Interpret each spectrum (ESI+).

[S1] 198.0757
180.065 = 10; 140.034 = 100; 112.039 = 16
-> Likely formula C9H11NO4 ([M+H]+, ion C9H12NO4+). Class: Pyridines and derivatives. Observed at 1.7 min.
Peaks:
- 112.039 = C5H6NO2+
- 140.034 = C6H6NO3+
- 180.065 = C9H10NO3+
Structure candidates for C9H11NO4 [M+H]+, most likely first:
- O=C(OCCCO)c1cccnc1O (in silico): 0.17
- none of these: 0.83

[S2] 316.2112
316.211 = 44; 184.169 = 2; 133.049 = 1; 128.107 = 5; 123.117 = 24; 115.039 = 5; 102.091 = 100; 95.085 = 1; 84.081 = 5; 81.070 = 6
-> Likely formula C16H29NO5 ([M+H]+, ion C16H30NO5+). Class: Fatty Acyls. Observed at 1.7 min.
Peaks:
- 81.070 = C6H9+
- 84.081 = C5H10N+
- 102.091 = C5H12NO+
- 115.039 = C5H7O3+
- 123.117 = C9H15+
- 128.107 = C7H14NO+
- 316.211 = C16H30NO5+ (precursor)
Structure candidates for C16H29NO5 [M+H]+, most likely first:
- COC(=O)CCC(=O)OCCN1C(C)(C)CC(O)CC1(C)C: 0.11
- CC1(C)CC(OC(=O)CCCC(=O)O)CC(C)(C)N1CCO (in silico): 0.03
- COC(=O)CCC(=O)OC1CC(C)(C)N(CCO)C(C)(C)C1 (in silico): 0.03
- none of these: 0.83

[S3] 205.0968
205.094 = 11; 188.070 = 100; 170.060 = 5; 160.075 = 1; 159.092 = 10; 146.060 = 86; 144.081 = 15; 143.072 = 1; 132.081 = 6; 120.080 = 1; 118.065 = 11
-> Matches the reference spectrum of Tryptophan. Formula C11H12N2O2, ion [M+H]+, structure NC(Cc1c[nH]c2ccccc12)C(=O)O. The isomer O=C(O)CNCc1c[nH]c2ccccc12 fits about as well. (Organoheterocyclic compounds > Indoles and derivatives). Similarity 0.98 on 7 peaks. Observed at 1.0 min.
Peaks:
- 118.065 = C8H8N+
- 132.081 = C9H10N+
- 144.081 = C10H10N+
- 146.060 = C9H8NO+
- 159.092 = C10H11N2+
- 160.075 = C10H10NO+
- 170.060 = C11H8NO+
- 188.070 = C11H10NO2+

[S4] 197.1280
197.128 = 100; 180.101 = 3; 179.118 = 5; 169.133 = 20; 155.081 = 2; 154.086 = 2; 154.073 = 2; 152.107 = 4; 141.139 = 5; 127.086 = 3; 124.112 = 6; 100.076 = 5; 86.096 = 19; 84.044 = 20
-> The ion is C10H17N2O2+. Observed at 1.3 min.
Peaks:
- 84.044 = C4H6NO+
- 86.096 = C5H12N+
- 100.076 = C5H10NO+
- 124.112 = C8H14N+
- 127.086 = C6H11N2O+
- 141.139 = C8H17N2+
- 152.107 = C9H14NO+
- 154.073 = C7H10N2O2+•
- 154.086 = C8H12NO2+
- 155.081 = C7H11N2O2+
- 169.133 = C9H17N2O+
- 179.118 = C10H15N2O+
- 180.101 = C10H14NO2+
- 197.128 = C10H17N2O2+ (precursor)

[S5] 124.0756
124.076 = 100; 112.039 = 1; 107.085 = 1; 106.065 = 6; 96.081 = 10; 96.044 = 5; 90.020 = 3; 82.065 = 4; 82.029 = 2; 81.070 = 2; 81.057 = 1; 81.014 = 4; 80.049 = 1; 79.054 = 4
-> The ion is C7H10NO+. Observed at 1.5 min.
Peaks:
- 79.054 = C6H7+
- 80.049 = C5H6N+
- 81.070 = C6H9+
- 82.029 = C4H4NO+
- 82.065 = C5H8N+
- 96.044 = C5H6NO+
- 96.081 = C6H10N+
- 106.065 = C7H8N+
- 124.076 = C7H10NO+ (precursor)

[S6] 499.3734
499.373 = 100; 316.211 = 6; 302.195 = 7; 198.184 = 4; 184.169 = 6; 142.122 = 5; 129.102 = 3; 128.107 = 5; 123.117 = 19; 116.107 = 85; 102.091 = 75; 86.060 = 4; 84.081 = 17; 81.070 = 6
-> Likely formula C27H50N2O6 ([M+H]+, ion C27H51N2O6+). Observed at 1.7 min.
Peaks:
- 81.070 = C6H9+
- 84.081 = C5H10N+
- 86.060 = C4H8NO+
- 102.091 = C5H12NO+
- 116.107 = C6H14NO+
- 123.117 = C9H15+
- 128.107 = C7H14NO+
- 142.122 = C8H16NO+
- 184.169 = C11H22NO+
- 198.184 = C12H24NO+
- 302.195 = C15H28NO5+
- 316.211 = C16H30NO5+
- 499.373 = C27H51N2O6+ (precursor)

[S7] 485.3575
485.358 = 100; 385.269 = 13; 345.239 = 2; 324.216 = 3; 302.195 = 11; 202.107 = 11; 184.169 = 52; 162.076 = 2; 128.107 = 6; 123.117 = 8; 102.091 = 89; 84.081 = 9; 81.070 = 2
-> Likely formula C26H48N2O6 ([M+H]+, ion C26H49N2O6+). Class: Piperidines. Observed at 0.9 min.
Peaks:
- 84.081 = C5H10N+
- 102.091 = C5H12NO+
- 123.117 = C9H15+
- 128.107 = C7H14NO+
- 184.169 = C11H22NO+
- 202.107 = C9H16NO4+
- 302.195 = C15H28NO5+
- 385.269 = C20H37N2O5+
- 485.358 = C26H49N2O6+ (precursor)
Structure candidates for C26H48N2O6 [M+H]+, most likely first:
- CC1(C)CC(OC(=O)CCC(=O)OC2CC(C)(C)N(CCO)C(C)(C)C2)CC(C)(C)N1CCO: 0.49
- CCON1C(C)(C)CC(OC(=O)CCC(=O)OC2CC(C)(C)N(OCC)C(C)(C)C2)CC1(C)C: 0.05
- none of these: 0.46

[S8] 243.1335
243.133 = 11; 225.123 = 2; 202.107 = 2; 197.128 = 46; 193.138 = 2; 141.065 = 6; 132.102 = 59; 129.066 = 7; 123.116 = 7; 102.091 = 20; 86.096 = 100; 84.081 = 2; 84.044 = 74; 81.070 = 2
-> The ion is C11H19N2O4+. Class: Carboxylic acids and derivatives. Observed at 1.8 min.
Peaks:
- 84.044 = C4H6NO+
- 86.096 = C5H12N+
- 102.091 = C5H12NO+
- 123.116 = C9H15+
- 129.066 = C5H9N2O2+
- 132.102 = C6H14NO2+
- 141.065 = C6H9N2O2+
- 197.128 = C10H17N2O2+
- 243.133 = C11H19N2O4+ (precursor)
Structure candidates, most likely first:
- Pyroglutamylleucine, CC(C)CC(NC(=O)C1CCC(=O)N1)C(=O)O as [M+H]+: 0.22
- CC(C)CC1NC(=O)C(CCC(=O)O)NC1=O as [M+H]+: 0.11
- Glu-Leu, CC(C)CC(NC(=O)C(N)CCC(=O)O)C(=O)O as [M+H-H2O]+: 0.06
- PyroglutamylIsoleucine, CCC(C)C(NC(=O)C1CCC(=O)N1)C(=O)O as [M+H]+: 0.04
- none of these: 0.57

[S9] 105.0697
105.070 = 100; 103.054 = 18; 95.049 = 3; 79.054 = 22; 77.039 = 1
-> The ion is C8H9+. May be an in-source fragment. Observed at 0.6 min.
Peaks:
- 79.054 = C6H7+
- 105.070 = C8H9+ (precursor)

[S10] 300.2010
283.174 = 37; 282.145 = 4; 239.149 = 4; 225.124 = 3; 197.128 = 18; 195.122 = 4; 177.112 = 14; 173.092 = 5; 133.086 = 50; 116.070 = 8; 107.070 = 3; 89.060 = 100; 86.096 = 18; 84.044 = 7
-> Best structure, with high confidence: Hexaethylene glycol, OCCOCCOCCOCCOCCOCCO (C12H26O7, [M+NH4]+). Class: Organooxygen compounds. Observed at 1.5 min.
Peaks:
- 89.060 = C4H9O2+ (piece *CCOCCO)
- 133.086 = C6H13O3+ (piece *CCOCCOCCO)
- 283.174 = C12H27O7+
Structure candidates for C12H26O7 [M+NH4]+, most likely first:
- Hexaethylene glycol, OCCOCCOCCOCCOCCOCCO: 0.92
- none of these: 0.08

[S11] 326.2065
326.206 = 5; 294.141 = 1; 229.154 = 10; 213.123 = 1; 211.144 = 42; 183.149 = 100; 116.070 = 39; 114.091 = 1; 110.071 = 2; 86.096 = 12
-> Likely formula C16H27N3O4 ([M+H]+, ion C16H28N3O4+). Observed at 1.7 min.
Peaks:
- 86.096 = C5H12N+
- 116.070 = C5H10NO2+
- 183.149 = C10H19N2O+
- 211.144 = C11H19N2O2+
- 229.154 = C11H21N2O3+
- 326.206 = C16H28N3O4+ (precursor)
Structure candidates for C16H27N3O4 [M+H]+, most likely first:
- Pro-Ile-Pro, CCC(C)C(NC(=O)C1CCCN1)C(=O)N1CCCC1C(=O)O: 0.47
- Pro-Leu-Pro, CC(C)CC(NC(=O)C1CCCN1)C(=O)N1CCCC1C(=O)O: 0.14
- none of these: 0.39

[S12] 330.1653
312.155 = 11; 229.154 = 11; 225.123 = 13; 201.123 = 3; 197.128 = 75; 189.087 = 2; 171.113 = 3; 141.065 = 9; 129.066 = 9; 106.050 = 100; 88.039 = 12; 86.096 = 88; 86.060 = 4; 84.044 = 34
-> The ion is C14H24N3O6+. Class: Carboxylic acids and derivatives. Observed at 1.3 min.
Peaks:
- 84.044 = C4H6NO+
- 86.096 = C5H12N+
- 88.039 = C3H6NO2+
- 106.050 = C3H8NO3+
- 129.066 = C5H9N2O2+
- 141.065 = C6H9N2O2+
- 197.128 = C10H17N2O2+
- 225.123 = C11H17N2O3+
- 229.154 = C11H21N2O3+
- 312.155 = C14H22N3O5+
Structure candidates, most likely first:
- Glu-Leu-Ser, CC(C)CC(NC(=O)C(N)CCC(=O)O)C(=O)NC(CO)C(=O)O as [M+H-H2O]+: 0.12
- CC(C)CC(NC(=O)C1CCC(=O)N1)C(=O)NC(CO)C(=O)O as [M+H]+ (in silico): 0.07
- Glu-Ile-Ser, CCC(C)C(NC(=O)C(N)CCC(=O)O)C(=O)NC(CO)C(=O)O as [M+H-H2O]+: 0.04
- none of these: 0.77

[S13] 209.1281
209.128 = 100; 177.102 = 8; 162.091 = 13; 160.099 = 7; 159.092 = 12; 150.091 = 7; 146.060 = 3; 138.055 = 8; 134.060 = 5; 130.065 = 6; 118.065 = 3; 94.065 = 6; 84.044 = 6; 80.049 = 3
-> Tentative composition C11H17N2O2+. Observed at 0.7 min.
Peaks:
- 80.049 = C5H6N+
- 84.044 = C4H6NO+
- 94.065 = C6H8N+
- 118.065 = C8H8N+
- 130.065 = C9H8N+
- 134.060 = C8H8NO+
- 138.055 = C7H8NO2+
- 146.060 = C9H8NO+
- 150.091 = C9H12NO+
- 159.092 = C10H11N2+
- 160.099 = C10H12N2+•
- 162.091 = C10H12NO+
- 177.102 = C10H13N2O+
- 209.128 = C11H17N2O2+ (precursor)

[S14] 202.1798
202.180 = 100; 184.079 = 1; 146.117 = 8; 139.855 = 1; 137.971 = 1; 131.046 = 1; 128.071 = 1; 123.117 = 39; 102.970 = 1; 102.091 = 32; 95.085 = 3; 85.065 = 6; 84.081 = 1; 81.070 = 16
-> C11H23NO2, [M+H]+: 4-Hydroxy-1-(2-hydroxyethyl)-2,2,6,6-tetramethylpiperidine or an isomer (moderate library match). CC1(C)CC(O)CC(C)(C)N1CCO. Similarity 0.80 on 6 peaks. Observed at 1.5 min.
Peaks:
- 81.070 = C6H9+
- 84.081 = C5H10N+
- 85.065 = C5H9O+
- 102.091 = C5H12NO+
- 123.117 = C9H15+
- 146.117 = C7H16NO2+
- 202.180 = C11H24NO2+ (precursor)

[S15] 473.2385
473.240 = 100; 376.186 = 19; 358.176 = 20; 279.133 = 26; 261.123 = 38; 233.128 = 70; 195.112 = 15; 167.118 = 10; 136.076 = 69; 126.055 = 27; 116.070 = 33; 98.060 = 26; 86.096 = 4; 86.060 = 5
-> Likely formula C24H32N4O6 ([M+H]+, ion C24H33N4O6+). Class: Polypeptides. Observed at 1.7 min.
Peaks:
- 86.060 = C4H8NO+
- 86.096 = C5H12N+
- 98.060 = C5H8NO+
- 116.070 = C5H10NO2+
- 126.055 = C6H8NO2+
- 136.076 = C8H10NO+
- 167.118 = C9H15N2O+
- 195.112 = C10H15N2O2+
- 233.128 = C13H17N2O2+
- 261.123 = C14H17N2O3+
- 279.133 = C14H19N2O4+
- 358.176 = C19H24N3O4+
- 376.186 = C19H26N3O5+
- 473.240 = C24H33N4O6+ (precursor)
Structure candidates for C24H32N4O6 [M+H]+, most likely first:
- O=C(O)C1CCCN1C(=O)C(Cc1ccc(O)cc1)NC(=O)C1CCCN1C(=O)C1CCCN1 (in silico): 0.23
- none of these: 0.77

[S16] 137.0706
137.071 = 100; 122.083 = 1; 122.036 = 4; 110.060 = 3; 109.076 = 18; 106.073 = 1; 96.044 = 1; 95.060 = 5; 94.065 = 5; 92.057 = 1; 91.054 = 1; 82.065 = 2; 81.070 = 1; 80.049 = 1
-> The ion is C7H9N2O+. Observed at 0.8 min.
Peaks:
- 80.049 = C5H6N+
- 82.065 = C5H8N+
- 94.065 = C6H8N+
- 95.060 = C5H7N2+
- 96.044 = C5H6NO+
- 109.076 = C6H9N2+
- 110.060 = C6H8NO+
- 137.071 = C7H9N2O+ (precursor)

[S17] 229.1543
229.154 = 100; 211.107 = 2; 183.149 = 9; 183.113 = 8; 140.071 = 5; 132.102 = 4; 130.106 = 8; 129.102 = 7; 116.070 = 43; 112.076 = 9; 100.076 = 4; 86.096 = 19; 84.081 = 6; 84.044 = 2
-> Likely formula C11H20N2O3 ([M+H]+, ion C11H21N2O3+). Class: Carboxylic acids and derivatives. Observed at 0.7 min.
Peaks:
- 84.044 = C4H6NO+
- 84.081 = C5H10N+
- 86.096 = C5H12N+
- 100.076 = C5H10NO+
- 112.076 = C6H10NO+
- 116.070 = C5H10NO2+
- 129.102 = C6H13N2O+
- 132.102 = C6H14NO2+
- 140.071 = C7H10NO2+
- 183.113 = C9H15N2O2+
- 183.149 = C10H19N2O+
- 229.154 = C11H21N2O3+ (precursor)
Structure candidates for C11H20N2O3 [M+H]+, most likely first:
- Leucylproline, CC(C)CC(N)C(=O)N1CCCC1C(=O)O: 0.05
- Pro-ile, CCC(C)C(NC(=O)C1CCCN1)C(=O)O: 0.04
- H-Ile-Pro-OH, CCC(C)C(N)C(=O)N1CCCC1C(=O)O: 0.04
- none of these: 0.87

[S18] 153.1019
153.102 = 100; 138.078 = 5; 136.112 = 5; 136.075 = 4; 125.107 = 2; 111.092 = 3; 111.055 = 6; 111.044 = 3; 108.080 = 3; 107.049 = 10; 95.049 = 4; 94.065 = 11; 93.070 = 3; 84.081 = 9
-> The ion is C8H13N2O+. Observed at 1.4 min.
Peaks:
- 84.081 = C5H10N+
- 93.070 = C7H9+
- 94.065 = C6H8N+
- 95.049 = C6H7O+
- 107.049 = C7H7O+
- 108.080 = C7H10N+
- 111.055 = C5H7N2O+
- 111.092 = C6H11N2+
- 125.107 = C7H13N2+
- 136.075 = C8H10NO+
- 138.078 = C7H10N2O+•
- 153.102 = C8H13N2O+ (precursor)

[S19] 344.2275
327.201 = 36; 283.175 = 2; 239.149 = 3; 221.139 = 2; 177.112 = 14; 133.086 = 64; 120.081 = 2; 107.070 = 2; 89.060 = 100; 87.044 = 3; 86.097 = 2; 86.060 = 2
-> Best structure, with high confidence: heptaethylene glycol, OCCOCCOCCOCCOCCOCCOCCO (C14H30O8, [M+NH4]+). Class: Organooxygen compounds. Observed at 1.8 min.
Peaks:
- 89.060 = C4H9O2+ (piece *CCOCCO)
- 133.086 = C6H13O3+ (piece *CCOCCOCCO)
- 177.112 = C8H17O4+ (piece *CCOCCOCCOCCO)
- 327.201 = C14H31O8+
Structure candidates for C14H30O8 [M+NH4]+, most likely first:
- heptaethylene glycol, OCCOCCOCCOCCOCCOCCOCCO: 0.96
- none of these: 0.04

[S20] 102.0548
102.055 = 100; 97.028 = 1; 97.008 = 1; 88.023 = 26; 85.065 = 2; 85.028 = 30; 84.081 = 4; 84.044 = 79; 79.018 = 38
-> Likely formula C4H7NO2 ([M+H]+, ion C4H8NO2+). Observed at 1.4 min.
Peaks:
- 84.044 = C4H6NO+
- 85.028 = C4H5O2+
- 102.055 = C4H8NO2+ (precursor)
Structure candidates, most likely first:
- .gamma.-Amino-.beta.-hydroxybutyric acid, NCC(O)CC(=O)O as [M+H-H2O]+: 0.19
- 4-aminobut-2-enoic acid, NCC=CC(=O)O as [M+H]+: 0.04
- 3-iminobutanoic acid, CC(=N)CC(=O)O as [M+H]+: 0.03
- none of these: 0.74

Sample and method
Sample origin: Homo sapiens
MS platform: Q Exactive
Extract: methanol-water (1:1)
Material: tooth powder
Clinical group: no disease reported
Method: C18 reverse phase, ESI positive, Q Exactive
Study: phase2 1000 teeth
Repository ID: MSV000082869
